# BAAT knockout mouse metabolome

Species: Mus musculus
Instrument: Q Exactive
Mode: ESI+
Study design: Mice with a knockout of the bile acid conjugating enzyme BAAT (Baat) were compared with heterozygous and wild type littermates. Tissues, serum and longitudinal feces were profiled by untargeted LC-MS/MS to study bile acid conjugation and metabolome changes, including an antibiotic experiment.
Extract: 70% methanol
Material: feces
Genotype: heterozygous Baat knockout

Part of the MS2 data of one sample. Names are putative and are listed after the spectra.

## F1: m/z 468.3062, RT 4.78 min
55.054 4 C4H7+
67.054 8 C5H7+
69.070 4
81.070 5 C6H9+
83.060 10 C4H7N2+
83.085 3
93.045 6 C5H5N2+
93.070 2
95.060 11 C5H7N2+
95.086 2
97.101 3
109.101 5 C8H13+
110.071 100 C5H8N3+
112.087 4
125.096 2
156.077 33 C6H10N3O2+
422.300 9 C23H40N3O4+
468.306 94 C24H42N3O6+ precursor
## F2: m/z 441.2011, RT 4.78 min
72.081 2
89.038 6
117.033 23 C8H5O+
145.028 62 C9H5O2+
149.060 8 C9H9O2+
177.054 100 C10H9O3+
248.128 3 C14H18NO3+
265.154 29 C14H21N2O3+
291.133 3
441.201 4 C24H29N2O6+ precursor
## F3: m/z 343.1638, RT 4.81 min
55.054 1 C4H7+
67.975 1
79.054 2 C6H7+
81.070 2 C6H9+
91.060 3
93.070 2 C7H9+
104.939 1
120.081 2 C8H10N+
136.076 33 C8H10NO+
140.070 3 C7H10NO2+
164.070 27 C9H10NO2+
166.189 2
180.102 5 C10H14NO2+
192.037 2
196.099 4 C13H12N2+•
210.115 6 C14H14N2+•
211.123 25 C14H15N2+
224.131 8 C15H16N2+•
225.138 17 C15H17N2+
239.153 6 C16H19N2+
264.125 2
265.132 4
269.127 5 C16H17N2O2+
283.143 10 C17H19N2O2+
289.244 1
343.164 100 C19H23N2O4+ precursor
## F4: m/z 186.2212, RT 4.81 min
52.960 1
57.070 11 C4H9+
74.096 6 C4H12N+
86.096 1 C5H12N+
89.038 5
117.034 7
118.967 3
119.976 3
130.065 1
130.122 1
130.159 20 C8H20N+
133.965 2
135.044 1
145.028 11
158.060 3
168.905 1
186.221 100 C12H28N+ precursor
## F5: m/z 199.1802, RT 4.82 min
55.054 6 C4H7+
57.986 3
70.065 4 C4H8N+
72.044 10 C3H6NO+
74.096 100 C4H12N+
76.085 4
83.085 10 C6H11+
100.076 24 C5H10NO+
140.154 3
199.180 31 C11H23N2O+ precursor
## F6: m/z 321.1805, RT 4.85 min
55.018 5 C3H3O+
55.054 31 C4H7+
58.065 14 C3H8N+
69.070 4 C5H9+
79.054 5 C6H7+
81.070 13 C6H9+
83.085 43 C6H11+
85.072 4
93.070 6 C7H9+
95.049 4 C6H7O+
95.085 8 C7H11+
105.070 4 C8H9+
107.085 6 C8H11+
108.081 100 C7H10N+
109.101 5 C8H13+
119.086 6 C9H11+
121.100 4 C9H13+
123.117 5 C9H15+
126.091 32 C7H12NO+
134.096 6 C9H12N+
136.076 48 C8H10NO+
147.117 5 C11H15+
150.091 68 C9H12NO+
156.139 5 C9H18NO+
168.102 76 C9H14NO2+
178.086 39 C10H12NO2+
196.097 26 C10H14NO3+
206.044 4
233.165 5 C14H21N2O+
261.160 4
275.175 23 C16H23N2O2+
293.185 10 C16H25N2O3+
300.277 9
300.780 4
303.170 45 C17H23N2O3+
321.183 19 C17H25N2O4+ precursor
## F7: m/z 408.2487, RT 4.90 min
70.065 100 C4H8N+
81.070 6 C6H9+
99.080 2
168.138 23 C10H18NO+
196.133 37 C11H18NO2+
213.123 7 C10H17N2O3+
293.186 4
313.106 5
355.117 6
373.128 4
## F8: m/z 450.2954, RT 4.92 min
55.054 2
67.054 3
69.070 2
79.054 4
81.070 5 C6H9+
83.060 14 C4H7N2+
93.045 6 C5H5N2+
93.070 3
95.060 13 C5H7N2+
95.086 2
110.071 96 C5H8N3+
111.055 3
112.087 5 C5H10N3+
113.071 2
156.077 17 C6H10N3O2+
404.290 14 C23H38N3O3+
450.295 100 C24H40N3O5+ precursor

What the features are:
F1 (468.3062): Likely formula C24H41N3O6 ([M+H]+, ion C24H42N3O6+).
F2 (441.2011): Level 3: C24H28N2O6 | [M+H]+ | Diferuloyl putrescine or isomer | c1(O)ccc(C=CC(=O)NCCCCNC(=O)C=Cc2ccc(O)c(OC)c2)cc1OC
F3 (343.1638): The ion is C19H23N2O4+. Possibly formed in the source.
F4 (186.2212): The ion is C12H28N+. Confidence 1.00.
F5 (199.1802): Likely formula C11H22N2O ([M+H]+, ion C11H23N2O+).
Candidates for C11H22N2O [M+H]+, with the chance of each: 3-cyclohexyl-1,1-diethylurea, CCN(CC)C(=O)NC1CCCCC1 (0.20); not listed (0.80)
F6 (321.1805): Likely formula C17H24N2O4 ([M+H]+, ion C17H25N2O4+).
F7 (408.2487): Likely formula C21H33N3O5 ([M+H]+, ion C21H34N3O5+). Confidence 0.99.
Candidates for C21H33N3O5 [M+H]+, with the chance of each: CC(C)CCC(=O)N1CCCC1C(=O)N1CCCC1C(=O)N1CCCC1C(=O)O (in silico) (0.20); not listed (0.80)
F8 (450.2954): Likely formula C24H39N3O5 ([M+H]+, ion C24H40N3O5+).
